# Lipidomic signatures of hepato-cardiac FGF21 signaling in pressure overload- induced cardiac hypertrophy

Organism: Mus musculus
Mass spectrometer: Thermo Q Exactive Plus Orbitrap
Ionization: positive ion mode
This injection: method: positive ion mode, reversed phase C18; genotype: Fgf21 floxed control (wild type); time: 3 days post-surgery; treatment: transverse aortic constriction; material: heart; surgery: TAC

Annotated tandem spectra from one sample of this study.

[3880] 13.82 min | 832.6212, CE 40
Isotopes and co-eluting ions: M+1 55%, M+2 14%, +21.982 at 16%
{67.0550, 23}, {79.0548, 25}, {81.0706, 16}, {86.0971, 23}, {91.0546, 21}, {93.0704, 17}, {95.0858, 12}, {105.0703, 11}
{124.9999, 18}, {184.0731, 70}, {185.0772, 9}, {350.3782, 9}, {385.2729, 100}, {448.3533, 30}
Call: Composition C49H87NO7P+; not identified further. Class: Glycerophospholipids. Estimated probability 0.97.
Peaks:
- 67.0550 C5H7+
- 79.0548 C6H7+
- 81.0706 C6H9+
- 86.0971 C5H12N+
- 91.0546 C7H7+
- 93.0704 C7H9+
- 95.0858 C7H11+
- 105.0703 C8H9+
- 124.9999 C2H6O4P+
- 184.0731 C5H15NO4P+
- 350.3782 C24H48N+
- 448.3533 C28H48O4+•

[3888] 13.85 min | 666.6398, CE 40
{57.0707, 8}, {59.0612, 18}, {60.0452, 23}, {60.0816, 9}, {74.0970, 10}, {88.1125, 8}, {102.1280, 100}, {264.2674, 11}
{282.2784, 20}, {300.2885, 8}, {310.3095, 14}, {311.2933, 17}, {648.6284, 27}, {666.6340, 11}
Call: Likely formula C42H83NO4 ([M+H]+, ion C42H84NO4+). Class: Sphingolipids. Estimated probability 0.98.
Peaks:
- 57.0707 C4H9+
- 60.0452 C2H6NO+
- 60.0816 C3H10N+
- 74.0970 C4H12N+
- 88.1125 C5H14N+
- 102.1280 C6H16N+
- 282.2784 C18H36NO+
- 310.3095 C20H40NO+
- 648.6284 C42H82NO3+ (H2O lost)
- 666.6340 C42H84NO4+ precursor

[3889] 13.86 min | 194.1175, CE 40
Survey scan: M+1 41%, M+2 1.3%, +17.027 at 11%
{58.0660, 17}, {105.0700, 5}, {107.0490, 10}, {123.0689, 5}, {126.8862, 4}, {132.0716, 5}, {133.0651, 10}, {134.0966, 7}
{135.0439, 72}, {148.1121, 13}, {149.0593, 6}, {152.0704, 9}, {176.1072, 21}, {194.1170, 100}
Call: Unassigned.

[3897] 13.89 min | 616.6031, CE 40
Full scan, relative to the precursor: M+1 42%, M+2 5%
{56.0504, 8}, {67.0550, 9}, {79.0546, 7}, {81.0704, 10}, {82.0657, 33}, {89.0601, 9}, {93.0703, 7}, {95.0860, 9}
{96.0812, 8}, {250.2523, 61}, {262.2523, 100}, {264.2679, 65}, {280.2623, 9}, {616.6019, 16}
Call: Composition C41H78NO2+; not identified further. Estimated probability 0.99.
Peaks:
- 56.0504 C3H6N+
- 67.0550 C5H7+
- 79.0546 C6H7+
- 81.0704 C6H9+
- 82.0657 C5H8N+
- 93.0703 C7H9+
- 95.0860 C7H11+
- 96.0812 C6H10N+
- 250.2523 C17H32N+
- 262.2523 C18H32N+
- 264.2679 C18H34N+
- 616.6019 C41H78NO2+ precursor

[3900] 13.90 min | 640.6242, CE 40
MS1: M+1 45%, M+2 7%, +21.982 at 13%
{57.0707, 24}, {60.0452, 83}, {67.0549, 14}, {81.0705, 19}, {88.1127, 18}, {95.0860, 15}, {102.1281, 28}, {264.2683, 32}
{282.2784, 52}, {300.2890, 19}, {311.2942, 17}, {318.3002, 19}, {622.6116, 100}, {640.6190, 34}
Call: Likely formula C40H81NO4 ([M+H]+, ion C40H82NO4+). Class: Sphingolipids. Estimated probability 0.99.
Peaks:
- 57.0707 C4H9+
- 60.0452 C2H6NO+
- 67.0549 C5H7+
- 81.0705 C6H9+
- 88.1127 C5H14N+
- 95.0860 C7H11+
- 102.1281 C6H16N+
- 264.2683 C18H34N+
- 282.2784 C18H36NO+
- 300.2890 C18H38NO2+
- 311.2942 C20H39O2+
- 318.3002 C18H40NO3+
- 622.6116 C40H80NO3+ (H2O lost)
- 640.6190 C40H82NO4+ precursor

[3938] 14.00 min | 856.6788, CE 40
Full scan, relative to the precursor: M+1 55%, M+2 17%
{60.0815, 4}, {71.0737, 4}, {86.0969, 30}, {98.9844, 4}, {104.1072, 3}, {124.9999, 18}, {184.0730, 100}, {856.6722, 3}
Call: Composition C49H95NO8P+; not identified further. Class: Glycerophospholipids. Estimated probability 0.99.
Peaks:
- 60.0815 C3H10N+
- 86.0969 C5H12N+
- 124.9999 C2H6O4P+
- 184.0730 C5H15NO4P+
- 856.6722 C49H95NO8P+ precursor

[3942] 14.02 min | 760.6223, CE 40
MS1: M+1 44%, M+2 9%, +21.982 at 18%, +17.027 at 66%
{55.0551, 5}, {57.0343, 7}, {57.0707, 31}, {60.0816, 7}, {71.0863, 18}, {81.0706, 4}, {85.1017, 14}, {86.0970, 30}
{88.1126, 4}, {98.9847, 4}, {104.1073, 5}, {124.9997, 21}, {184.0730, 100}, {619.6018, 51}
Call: Composition C43H87NO7P+; not identified further. Class: Glycerophospholipids. Estimated probability 0.98.
Peaks:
- 55.0551 C4H7+
- 57.0343 C3H5O+
- 57.0707 C4H9+
- 60.0816 C3H10N+
- 71.0863 C5H11+
- 81.0706 C6H9+
- 85.1017 C6H13+
- 86.0970 C5H12N+
- 98.9847 H4O4P+
- 104.1073 C5H14NO+
- 124.9997 C2H6O4P+
- 184.0730 C5H15NO4P+
- 619.6018 C41H79O3+

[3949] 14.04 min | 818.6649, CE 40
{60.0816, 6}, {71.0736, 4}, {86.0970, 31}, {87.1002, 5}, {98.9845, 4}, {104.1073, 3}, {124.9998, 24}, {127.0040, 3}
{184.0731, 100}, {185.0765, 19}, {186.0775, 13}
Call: Likely formula C46H92NO8P ([M+H]+, ion C46H93NO8P+). Class: Glycerophospholipids. Estimated probability 0.97.
Peaks:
- 60.0816 C3H10N+
- 86.0970 C5H12N+
- 98.9845 H4O4P+
- 124.9998 C2H6O4P+
- 184.0731 C5H15NO4P+

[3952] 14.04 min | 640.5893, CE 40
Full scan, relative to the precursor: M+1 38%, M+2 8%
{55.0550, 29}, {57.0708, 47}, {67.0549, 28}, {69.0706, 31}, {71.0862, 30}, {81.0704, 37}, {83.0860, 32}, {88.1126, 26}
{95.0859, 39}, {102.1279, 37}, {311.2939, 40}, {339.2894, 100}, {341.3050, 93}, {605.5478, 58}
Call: Composition C39H78NO5+; not identified further. Class: Glycerolipids. Estimated probability 1.00.
Peaks:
- 55.0550 C4H7+
- 57.0708 C4H9+
- 67.0549 C5H7+
- 69.0706 C5H9+
- 71.0862 C5H11+
- 81.0704 C6H9+
- 83.0860 C6H11+
- 95.0859 C7H11+
- 311.2939 C20H39O2+
- 339.2894 C21H39O3+
- 341.3050 C21H41O3+

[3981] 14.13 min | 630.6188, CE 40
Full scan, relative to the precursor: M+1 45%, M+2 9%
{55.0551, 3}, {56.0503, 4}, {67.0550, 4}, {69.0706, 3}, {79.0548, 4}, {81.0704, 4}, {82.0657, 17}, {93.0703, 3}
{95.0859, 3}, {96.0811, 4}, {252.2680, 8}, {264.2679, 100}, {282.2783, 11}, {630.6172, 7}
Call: Composition C42H80NO2+; not identified further. Class: Sphingolipids. Estimated probability 1.00.
Peaks:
- 67.0550 C5H7+
- 82.0657 C5H8N+
- 252.2680 C17H34N+
- 264.2679 C18H34N+
- 282.2783 C18H36NO+
- 630.6172 C42H80NO2+ precursor

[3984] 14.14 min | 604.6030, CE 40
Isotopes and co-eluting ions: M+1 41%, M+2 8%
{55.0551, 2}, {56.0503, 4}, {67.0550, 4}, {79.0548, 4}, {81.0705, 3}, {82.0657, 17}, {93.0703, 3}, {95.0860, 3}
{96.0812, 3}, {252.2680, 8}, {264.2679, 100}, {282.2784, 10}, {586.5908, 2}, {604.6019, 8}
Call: Composition C40H78NO2+; not identified further. Class: Sphingolipids. Estimated probability 1.00.
Peaks:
- 82.0657 C5H8N+
- 252.2680 C17H34N+
- 264.2679 C18H34N+
- 282.2784 C18H36NO+
- 604.6019 C40H78NO2+ precursor

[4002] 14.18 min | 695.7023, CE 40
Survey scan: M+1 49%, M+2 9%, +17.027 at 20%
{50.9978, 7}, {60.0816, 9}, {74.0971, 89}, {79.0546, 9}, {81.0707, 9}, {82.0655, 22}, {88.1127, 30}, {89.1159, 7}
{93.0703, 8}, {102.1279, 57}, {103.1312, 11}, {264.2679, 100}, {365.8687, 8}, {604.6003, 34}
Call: Formula C44H90N2O3 ([M+H]+), rings plus double bonds: 1. No structure assigned.
Peaks:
- 60.0816 C3H10N+
- 74.0971 C4H12N+
- 79.0546 C6H7+
- 81.0707 C6H9+
- 82.0655 C5H8N+
- 88.1127 C5H14N+
- 93.0703 C7H9+
- 102.1279 C6H16N+
- 264.2679 C18H34N+

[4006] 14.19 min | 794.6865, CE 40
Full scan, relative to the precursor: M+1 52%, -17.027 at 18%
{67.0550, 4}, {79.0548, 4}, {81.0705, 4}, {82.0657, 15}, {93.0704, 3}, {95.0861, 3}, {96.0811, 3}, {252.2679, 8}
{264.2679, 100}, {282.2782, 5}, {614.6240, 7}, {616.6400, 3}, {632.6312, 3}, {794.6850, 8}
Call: Likely formula C48H93NO8 ([M+H-H2O]+, ion C48H92NO7+). Class: Sphingolipids. Estimated probability 0.93.
Peaks:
- 67.0550 C5H7+
- 82.0657 C5H8N+
- 252.2679 C17H34N+
- 264.2679 C18H34N+
- 282.2782 C18H36NO+
- 614.6240 C42H80NO+
- 794.6850 C48H92NO7+ precursor

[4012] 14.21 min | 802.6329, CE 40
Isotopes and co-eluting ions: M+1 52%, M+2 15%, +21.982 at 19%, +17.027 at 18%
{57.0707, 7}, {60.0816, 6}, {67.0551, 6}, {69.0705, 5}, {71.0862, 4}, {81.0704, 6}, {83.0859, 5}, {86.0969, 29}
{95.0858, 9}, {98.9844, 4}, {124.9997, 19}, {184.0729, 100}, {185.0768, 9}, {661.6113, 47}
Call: Composition C45H89NO8P+; not identified further. Class: Glycerophospholipids. Estimated probability 1.00.
Peaks:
- 57.0707 C4H9+
- 60.0816 C3H10N+
- 67.0551 C5H7+
- 69.0705 C5H9+
- 81.0704 C6H9+
- 83.0859 C6H11+
- 86.0969 C5H12N+
- 95.0858 C7H11+
- 98.9844 H4O4P+
- 124.9997 C2H6O4P+
- 184.0729 C5H15NO4P+
- 661.6113 C43H81O4+

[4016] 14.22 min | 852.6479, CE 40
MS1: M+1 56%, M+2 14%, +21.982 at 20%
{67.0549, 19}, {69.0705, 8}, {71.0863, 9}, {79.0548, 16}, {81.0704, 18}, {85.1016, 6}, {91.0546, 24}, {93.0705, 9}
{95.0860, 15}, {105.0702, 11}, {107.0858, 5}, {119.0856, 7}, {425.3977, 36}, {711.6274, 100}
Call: Fragments are those of a phosphatidylethanolamine. Mass fits PE 44:4, C49H90NO8P, as [M+H]+.
Peaks:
- 67.0549 C5H7+
- 69.0705 C5H9+
- 71.0863 C5H11+
- 79.0548 C6H7+
- 81.0704 C6H9+
- 85.1016 C6H13+
- 91.0546 C7H7+
- 93.0705 C7H9+
- 95.0860 C7H11+
- 105.0702 C8H9+
- 107.0858 C8H11+
- 119.0856 C9H11+
- 425.3977 C27H53O3+
- 711.6274 C47H83O4+

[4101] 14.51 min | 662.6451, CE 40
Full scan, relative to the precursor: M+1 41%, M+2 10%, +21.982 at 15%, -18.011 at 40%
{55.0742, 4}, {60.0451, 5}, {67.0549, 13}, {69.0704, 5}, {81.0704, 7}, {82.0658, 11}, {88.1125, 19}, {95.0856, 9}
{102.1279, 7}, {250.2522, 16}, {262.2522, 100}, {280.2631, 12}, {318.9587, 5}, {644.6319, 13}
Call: [M+H]+ of Cer 43:2;O2, C43H83NO3. Estimated probability 1.00.
Peaks:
- 60.0451 C2H6NO+
- 67.0549 C5H7+
- 69.0704 C5H9+
- 81.0704 C6H9+
- 82.0658 C5H8N+
- 88.1125 C5H14N+
- 95.0856 C7H11+
- 102.1279 C6H16N+
- 250.2522 C17H32N+
- 262.2522 C18H32N+
- 280.2631 C18H34NO+
- 644.6319 C43H82NO2+ (H2O lost)

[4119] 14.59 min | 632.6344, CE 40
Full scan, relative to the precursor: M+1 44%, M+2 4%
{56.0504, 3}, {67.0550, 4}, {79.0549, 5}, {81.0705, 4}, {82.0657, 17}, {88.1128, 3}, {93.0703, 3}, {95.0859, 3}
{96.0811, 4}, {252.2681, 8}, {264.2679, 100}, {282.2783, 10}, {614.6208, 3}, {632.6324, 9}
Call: ceramide; Cer 18:1;O2/24:0; C42H83NO3; [M+H-H2O]+.
Peaks:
- 67.0550 C5H7+
- 79.0549 C6H7+
- 82.0657 C5H8N+
- 252.2681 C17H34N+
- 264.2679 C18H34N+
- 282.2783 C18H36NO+
- 632.6324 C42H82NO2+ precursor

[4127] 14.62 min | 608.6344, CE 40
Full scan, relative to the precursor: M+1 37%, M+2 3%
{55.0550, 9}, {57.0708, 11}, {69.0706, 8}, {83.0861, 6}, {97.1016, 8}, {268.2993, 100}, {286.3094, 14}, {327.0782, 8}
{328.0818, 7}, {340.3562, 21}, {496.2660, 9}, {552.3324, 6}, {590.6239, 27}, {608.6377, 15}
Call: Likely formula C40H81NO2 ([M+H]+, ion C40H82NO2+). Estimated probability 0.83.
Peaks:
- 55.0550 C4H7+
- 57.0708 C4H9+
- 69.0706 C5H9+
- 83.0861 C6H11+
- 97.1016 C7H13+
- 268.2993 C18H38N+
- 340.3562 C22H46NO+
- 590.6239 C40H80NO+ (H2O lost)
- 608.6377 C40H82NO2+ precursor
Possible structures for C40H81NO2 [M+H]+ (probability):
- N-[(2S,3R)-3-hydroxyoctadecan-2-yl]docosanamide, CCCCCCCCCCCCCCCCCCCCCC(=O)NC(C)C(O)CCCCCCCCCCCCCCC: 0.30
- other: 0.70

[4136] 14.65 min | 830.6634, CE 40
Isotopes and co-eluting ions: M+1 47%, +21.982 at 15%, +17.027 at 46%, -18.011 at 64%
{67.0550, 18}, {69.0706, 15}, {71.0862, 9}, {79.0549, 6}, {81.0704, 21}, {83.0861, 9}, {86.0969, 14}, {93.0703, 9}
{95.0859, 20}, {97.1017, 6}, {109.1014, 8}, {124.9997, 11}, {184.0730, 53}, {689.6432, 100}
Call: Composition C47H93NO8P+; not identified further. Class: Glycerophospholipids. Estimated probability 0.99.
Peaks:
- 67.0550 C5H7+
- 69.0706 C5H9+
- 71.0862 C5H11+
- 79.0549 C6H7+
- 81.0704 C6H9+
- 83.0861 C6H11+
- 86.0969 C5H12N+
- 93.0703 C7H9+
- 95.0859 C7H11+
- 97.1017 C7H13+
- 109.1014 C8H13+
- 124.9997 C2H6O4P+
- 184.0730 C5H15NO4P+
- 689.6432 C45H85O4+

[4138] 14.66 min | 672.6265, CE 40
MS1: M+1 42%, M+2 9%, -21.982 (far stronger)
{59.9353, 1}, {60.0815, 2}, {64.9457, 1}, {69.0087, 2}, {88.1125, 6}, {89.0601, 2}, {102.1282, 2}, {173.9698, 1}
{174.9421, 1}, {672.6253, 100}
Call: [M+Na]+ of Cer 42:1;O2, C42H83NO3. This ion alone may not settle the call. Estimated probability 0.91.
Peaks:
- 60.0815 C3H10N+
- 88.1125 C5H14N+
- 102.1282 C6H16N+
- 672.6253 C42H83NNaO3+ precursor

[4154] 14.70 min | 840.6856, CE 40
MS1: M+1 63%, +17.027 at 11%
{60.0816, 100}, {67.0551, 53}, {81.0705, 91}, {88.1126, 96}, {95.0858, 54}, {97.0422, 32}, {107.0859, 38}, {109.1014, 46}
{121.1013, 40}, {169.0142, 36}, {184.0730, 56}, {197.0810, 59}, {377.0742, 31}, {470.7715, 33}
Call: Level 4: C49H95NO7P+.
Peaks:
- 60.0816 C3H10N+
- 67.0551 C5H7+
- 81.0705 C6H9+
- 88.1126 C5H14N+
- 95.0858 C7H11+
- 107.0859 C8H11+
- 109.1014 C8H13+
- 121.1013 C9H13+
- 184.0730 C5H15NO4P+
- 197.0810 C10H13O4+

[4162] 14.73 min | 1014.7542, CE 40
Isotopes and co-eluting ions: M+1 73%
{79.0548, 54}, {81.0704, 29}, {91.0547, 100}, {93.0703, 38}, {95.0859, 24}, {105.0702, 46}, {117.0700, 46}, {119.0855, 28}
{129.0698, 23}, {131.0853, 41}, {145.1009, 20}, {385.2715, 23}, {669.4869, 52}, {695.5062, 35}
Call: Composition C67H100NO6+; not identified further. Class: Glycerolipids. Estimated probability 0.92.
Peaks:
- 79.0548 C6H7+
- 81.0704 C6H9+
- 91.0547 C7H7+
- 93.0703 C7H9+
- 95.0859 C7H11+
- 105.0702 C8H9+
- 117.0700 C9H9+
- 119.0855 C9H11+
- 129.0698 C10H9+
- 131.0853 C10H11+
- 145.1009 C11H13+
- 669.4869 C45H65O4+
- 695.5062 C47H67O4+

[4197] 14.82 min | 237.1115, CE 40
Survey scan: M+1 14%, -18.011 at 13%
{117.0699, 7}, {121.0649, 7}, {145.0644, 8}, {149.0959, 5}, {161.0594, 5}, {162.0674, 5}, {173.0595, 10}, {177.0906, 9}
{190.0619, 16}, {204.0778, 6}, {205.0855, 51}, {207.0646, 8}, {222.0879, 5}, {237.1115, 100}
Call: Composition C13H17O4+; not identified further. Class: Benzopyrans. Estimated probability 1.00.
Peaks:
- 117.0699 C9H9+
- 121.0649 C8H9O+
- 145.0644 C10H9O+ (C3H8O3 lost)
- 149.0959 C10H13O+ (C3H4O3 lost)
- 161.0594 C10H9O2+ (C3H8O2 lost)
- 173.0595 C11H9O2+ (C2H8O2 lost)
- 177.0906 C11H13O2+ (C2H4O2 lost)
- 190.0619 C11H10O3+•
- 204.0778 C12H12O3+•
- 205.0855 C12H13O3+ (CH4O lost)
- 207.0646 C11H11O4+ (C2H6 lost)
- 222.0879 C12H14O4+•
- 237.1115 C13H17O4+ precursor

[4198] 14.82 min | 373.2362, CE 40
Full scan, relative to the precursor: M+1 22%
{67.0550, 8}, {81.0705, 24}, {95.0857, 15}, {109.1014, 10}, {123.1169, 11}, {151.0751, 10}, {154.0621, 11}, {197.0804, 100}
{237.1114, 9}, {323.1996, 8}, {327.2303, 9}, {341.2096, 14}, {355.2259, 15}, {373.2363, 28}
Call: Composition C23H33O4+; not identified further. Estimated probability 0.98.
Peaks:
- 67.0550 C5H7+
- 81.0705 C6H9+
- 95.0857 C7H11+
- 109.1014 C8H13+
- 123.1169 C9H15+
- 151.0751 C9H11O2+
- 154.0621 C8H10O3+•
- 197.0804 C10H13O4+
- 237.1114 C13H17O4+
- 323.1996 C22H27O2+ (CH6O2 lost)
- 355.2259 C23H31O3+ (H2O lost)
- 373.2363 C23H33O4+ precursor
Possible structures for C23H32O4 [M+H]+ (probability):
- Metachromin T, COc1cc(OC)c2c(c1O)C=CC(C)(CCC1(C)CCC=C(C)C1C)O2: 0.05
- CC=C(CC1=C(C)C(=O)C(OC)=C(OC)C1=O)CC(C)(C)CC=C1CC1C: 0.04
- COC1=CC(=O)C(OC)=C(CC2(C)C(C)CCC3(C)C(C)=CCCC32)C1=O: 0.03
- other: 0.88

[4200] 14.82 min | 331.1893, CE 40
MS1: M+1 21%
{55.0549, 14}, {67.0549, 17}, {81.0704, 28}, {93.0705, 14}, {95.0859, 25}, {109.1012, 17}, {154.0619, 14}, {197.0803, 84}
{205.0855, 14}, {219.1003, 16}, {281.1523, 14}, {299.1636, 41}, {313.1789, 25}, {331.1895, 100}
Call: Composition C20H27O4+; not identified further. Estimated probability 0.99.
Peaks:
- 55.0549 C4H7+
- 67.0549 C5H7+
- 81.0704 C6H9+
- 93.0705 C7H9+
- 95.0859 C7H11+
- 109.1012 C8H13+
- 154.0619 C8H10O3+•
- 197.0803 C10H13O4+
- 205.0855 C12H13O3+
- 299.1636 C19H23O3+ (CH4O lost)
- 313.1789 C20H25O3+ (H2O lost)
- 331.1895 C20H27O4+ precursor

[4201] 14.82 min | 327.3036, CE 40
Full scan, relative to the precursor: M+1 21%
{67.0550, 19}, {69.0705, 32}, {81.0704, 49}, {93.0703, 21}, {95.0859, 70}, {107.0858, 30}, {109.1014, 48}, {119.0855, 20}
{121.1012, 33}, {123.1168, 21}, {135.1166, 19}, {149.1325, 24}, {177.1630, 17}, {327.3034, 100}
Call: Composition C24H39+; not identified further. Estimated probability 0.92.
Peaks:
- 67.0550 C5H7+
- 69.0705 C5H9+
- 81.0704 C6H9+
- 93.0703 C7H9+
- 95.0859 C7H11+
- 107.0858 C8H11+
- 109.1014 C8H13+
- 119.0855 C9H11+
- 121.1012 C9H13+
- 123.1168 C9H15+
- 135.1166 C10H15+
- 149.1325 C11H17+
- 327.3034 C24H39+ precursor

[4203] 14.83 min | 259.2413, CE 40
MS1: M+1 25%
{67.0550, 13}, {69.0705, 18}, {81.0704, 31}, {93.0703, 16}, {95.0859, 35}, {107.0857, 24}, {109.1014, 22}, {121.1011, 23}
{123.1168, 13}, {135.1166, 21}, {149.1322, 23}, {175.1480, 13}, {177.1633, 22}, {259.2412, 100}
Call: Composition C19H31+; not identified further. Estimated probability 1.00.
Peaks:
- 67.0550 C5H7+
- 69.0705 C5H9+
- 81.0704 C6H9+
- 93.0703 C7H9+
- 95.0859 C7H11+
- 107.0857 C8H11+
- 109.1014 C8H13+
- 121.1011 C9H13+
- 123.1168 C9H15+
- 135.1166 C10H15+
- 149.1322 C11H17+
- 175.1480 C13H19+ (C6H12 lost)
- 177.1633 C13H21+ (C6H10 lost)
- 259.2412 C19H31+ precursor

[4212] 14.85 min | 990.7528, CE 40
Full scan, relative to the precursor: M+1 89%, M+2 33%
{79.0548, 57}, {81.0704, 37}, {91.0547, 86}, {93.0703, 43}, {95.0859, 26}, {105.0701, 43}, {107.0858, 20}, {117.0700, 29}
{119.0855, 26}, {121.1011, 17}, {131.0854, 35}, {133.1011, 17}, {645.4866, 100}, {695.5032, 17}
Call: Likely formula C65H96O6 ([M+NH4]+, ion C65H100NO6+). Class: Glycerolipids. Estimated probability 0.99.
Peaks:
- 79.0548 C6H7+
- 81.0704 C6H9+
- 91.0547 C7H7+
- 93.0703 C7H9+
- 95.0859 C7H11+
- 105.0701 C8H9+
- 107.0858 C8H11+
- 117.0700 C9H9+
- 119.0855 C9H11+
- 121.1011 C9H13+
- 131.0854 C10H11+
- 133.1011 C10H13+
- 645.4866 C43H65O4+
- 695.5032 C47H67O4+

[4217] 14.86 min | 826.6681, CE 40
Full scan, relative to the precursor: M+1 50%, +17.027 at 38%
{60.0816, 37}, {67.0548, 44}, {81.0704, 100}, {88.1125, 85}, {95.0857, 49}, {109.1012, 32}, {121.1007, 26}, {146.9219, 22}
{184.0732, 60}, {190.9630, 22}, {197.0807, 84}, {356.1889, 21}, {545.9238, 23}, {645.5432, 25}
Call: Lipid: PC O-40:3 (C48H92NO7P, [M+H]+). Sum composition; the individual chains are not resolved.
Peaks:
- 60.0816 C3H10N+
- 67.0548 C5H7+
- 81.0704 C6H9+
- 88.1125 C5H14N+
- 95.0857 C7H11+
- 109.1012 C8H13+
- 121.1007 C9H13+
- 184.0732 C5H15NO4P+
- 190.9630 C4H2NO6P+•
- 197.0807 C10H13O4+

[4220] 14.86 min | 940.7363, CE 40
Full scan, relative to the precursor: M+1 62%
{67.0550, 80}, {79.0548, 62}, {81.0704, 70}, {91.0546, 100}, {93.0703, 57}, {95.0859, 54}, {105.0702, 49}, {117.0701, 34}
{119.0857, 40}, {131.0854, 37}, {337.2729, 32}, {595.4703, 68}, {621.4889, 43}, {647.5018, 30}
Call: Composition C61H98NO6+; not identified further. Class: Glycerolipids. Estimated probability 1.00.
Peaks:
- 67.0550 C5H7+
- 79.0548 C6H7+
- 81.0704 C6H9+
- 91.0546 C7H7+
- 93.0703 C7H9+
- 95.0859 C7H11+
- 105.0702 C8H9+
- 117.0701 C9H9+
- 119.0857 C9H11+
- 131.0854 C10H11+
- 337.2729 C21H37O3+
- 595.4703 C39H63O4+
- 621.4889 C41H65O4+
- 647.5018 C43H67O4+

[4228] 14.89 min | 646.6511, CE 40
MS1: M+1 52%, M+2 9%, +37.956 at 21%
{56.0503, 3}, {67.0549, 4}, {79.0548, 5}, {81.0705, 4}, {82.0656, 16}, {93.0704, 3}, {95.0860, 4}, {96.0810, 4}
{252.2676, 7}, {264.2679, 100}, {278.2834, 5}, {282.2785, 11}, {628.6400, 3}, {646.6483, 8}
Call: [M+H-H2O]+ of Cer 18:1;O2/25:0, C43H85NO3 (rule-based lipid annotation).
Peaks:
- 67.0549 C5H7+
- 79.0548 C6H7+
- 82.0656 C5H8N+
- 264.2679 C18H34N+
- 278.2834 C19H36N+
- 282.2785 C18H36NO+
- 646.6483 C43H84NO2+ precursor

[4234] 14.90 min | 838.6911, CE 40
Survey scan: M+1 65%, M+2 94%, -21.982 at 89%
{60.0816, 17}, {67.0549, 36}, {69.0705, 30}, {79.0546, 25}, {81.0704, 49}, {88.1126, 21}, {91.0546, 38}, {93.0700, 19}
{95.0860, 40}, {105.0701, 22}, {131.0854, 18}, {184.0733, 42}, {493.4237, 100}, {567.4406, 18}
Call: Level 4: C53H92NO6+.
Peaks:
- 60.0816 C3H10N+
- 67.0549 C5H7+
- 69.0705 C5H9+
- 79.0546 C6H7+
- 81.0704 C6H9+
- 88.1126 C5H14N+
- 91.0546 C7H7+
- 93.0700 C7H9+
- 95.0860 C7H11+
- 105.0701 C8H9+
- 131.0854 C10H11+
- 184.0733 C9H12O4+•
- 493.4237 C31H57O4+
- 567.4406 C37H59O4+

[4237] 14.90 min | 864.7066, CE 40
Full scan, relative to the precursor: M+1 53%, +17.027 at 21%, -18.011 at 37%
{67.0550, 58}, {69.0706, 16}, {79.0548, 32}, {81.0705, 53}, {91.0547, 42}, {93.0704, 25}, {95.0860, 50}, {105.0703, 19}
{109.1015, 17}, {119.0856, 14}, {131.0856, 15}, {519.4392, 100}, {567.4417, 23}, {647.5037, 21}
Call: Lipid: TG 52:8 (C55H90O6, [M+NH4]+). Only the total of carbons and double bonds is known.
Peaks:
- 67.0550 C5H7+
- 69.0706 C5H9+
- 79.0548 C6H7+
- 81.0705 C6H9+
- 91.0547 C7H7+
- 93.0704 C7H9+
- 95.0860 C7H11+
- 105.0703 C8H9+
- 109.1015 C8H13+
- 119.0856 C9H11+
- 131.0856 C10H11+
- 519.4392 C33H59O4+
- 567.4417 C37H59O4+
- 647.5037 C43H67O4+
